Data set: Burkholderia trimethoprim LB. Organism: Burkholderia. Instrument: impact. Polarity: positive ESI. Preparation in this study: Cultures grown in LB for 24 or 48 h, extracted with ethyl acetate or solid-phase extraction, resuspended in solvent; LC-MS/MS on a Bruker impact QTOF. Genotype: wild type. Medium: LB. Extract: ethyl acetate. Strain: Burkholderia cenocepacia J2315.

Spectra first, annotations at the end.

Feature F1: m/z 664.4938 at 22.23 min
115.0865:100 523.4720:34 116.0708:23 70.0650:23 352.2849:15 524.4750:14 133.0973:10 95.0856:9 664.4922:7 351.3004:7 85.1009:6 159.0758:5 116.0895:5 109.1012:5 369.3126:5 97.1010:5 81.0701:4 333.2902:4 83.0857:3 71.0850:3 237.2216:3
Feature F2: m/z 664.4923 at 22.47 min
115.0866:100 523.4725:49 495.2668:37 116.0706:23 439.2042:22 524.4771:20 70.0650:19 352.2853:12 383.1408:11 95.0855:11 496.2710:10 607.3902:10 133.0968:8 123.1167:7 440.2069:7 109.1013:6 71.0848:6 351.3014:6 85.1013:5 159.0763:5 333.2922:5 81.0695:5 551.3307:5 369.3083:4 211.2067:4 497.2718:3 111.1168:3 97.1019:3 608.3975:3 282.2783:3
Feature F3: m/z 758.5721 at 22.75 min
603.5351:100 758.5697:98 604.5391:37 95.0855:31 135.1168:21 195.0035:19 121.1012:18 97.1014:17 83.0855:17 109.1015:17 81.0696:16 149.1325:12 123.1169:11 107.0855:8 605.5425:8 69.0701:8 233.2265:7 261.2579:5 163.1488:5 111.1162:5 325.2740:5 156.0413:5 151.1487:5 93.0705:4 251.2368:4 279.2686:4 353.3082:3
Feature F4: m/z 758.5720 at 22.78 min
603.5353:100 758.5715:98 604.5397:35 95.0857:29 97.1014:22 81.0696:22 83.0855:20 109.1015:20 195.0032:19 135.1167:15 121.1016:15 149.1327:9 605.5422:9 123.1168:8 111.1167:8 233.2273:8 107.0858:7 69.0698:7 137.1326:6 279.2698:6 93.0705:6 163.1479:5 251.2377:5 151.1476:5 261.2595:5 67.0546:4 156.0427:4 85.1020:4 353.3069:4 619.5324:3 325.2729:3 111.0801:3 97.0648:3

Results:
F1 (664.4938): [M+H]+ of PE 30:0, C35H70NO8P (rule-based lipid annotation).
Annotated peaks: 70.0650 = C4H8N+; 81.0701 = C6H9+; 85.1009 = C6H13+; 95.0856 = C7H11+; 97.1010 = C7H13+; 109.1012 = C8H13+; 116.0708 = C5H10NO2+; 351.3004 = C19H44O3P+; 352.2849 = C21H38NO3+; 523.4720 = C33H63O4+; 664.4922 = precursor
F2 (664.4923): Fragments are those of a phosphatidylethanolamine. Mass fits PE 30:0, C35H70NO8P, as [M+H]+.
Annotated peaks: 70.0650 = C4H8N+; 71.0848 = C5H11+; 81.0695 = C6H9+; 85.1013 = C6H13+; 95.0855 = C7H11+; 109.1013 = C8H13+; 116.0706 = C5H10NO2+; 123.1167 = C9H15+; 351.3014 = C19H44O3P+; 352.2853 = C21H38NO3+; 523.4725 = C33H63O4+
F3 (758.5721): Composition C42H81NO8P+; not identified further.
Annotated peaks: 69.0701 = C5H9+; 81.0696 = C6H9+; 83.0855 = C6H11+; 93.0705 = C7H9+; 95.0855 = C7H11+; 97.1014 = C7H13+; 107.0855 = C8H11+; 109.1015 = C8H13+; 111.1162 = C8H15+; 121.1012 = C9H13+; 123.1169 = C9H15+; 135.1168 = C10H15+; 149.1325 = C11H17+; 151.1487 = C11H19+; 156.0413 = C3H11NO4P+; 163.1488 = C12H19+; 233.2265 = C17H29+; 261.2579 = C19H33+; 325.2740 = C20H37O3+; 603.5351 = C39H71O4+; 758.5697 = precursor
F4 (758.5720): Tentative composition C42H81NO8P+.
Annotated peaks: 67.0546 = C5H7+; 69.0698 = C5H9+; 81.0696 = C6H9+; 83.0855 = C6H11+; 93.0705 = C7H9+; 95.0857 = C7H11+; 97.1014 = C7H13+; 107.0858 = C8H11+; 109.1015 = C8H13+; 111.1167 = C8H15+; 121.1016 = C9H13+; 123.1168 = C9H15+; 135.1167 = C10H15+; 137.1326 = C10H17+; 149.1327 = C11H17+; 151.1476 = C11H19+; 156.0427 = C3H11NO4P+; 163.1479 = C12H19+; 603.5353 = C39H71O4+; 758.5715 = precursor
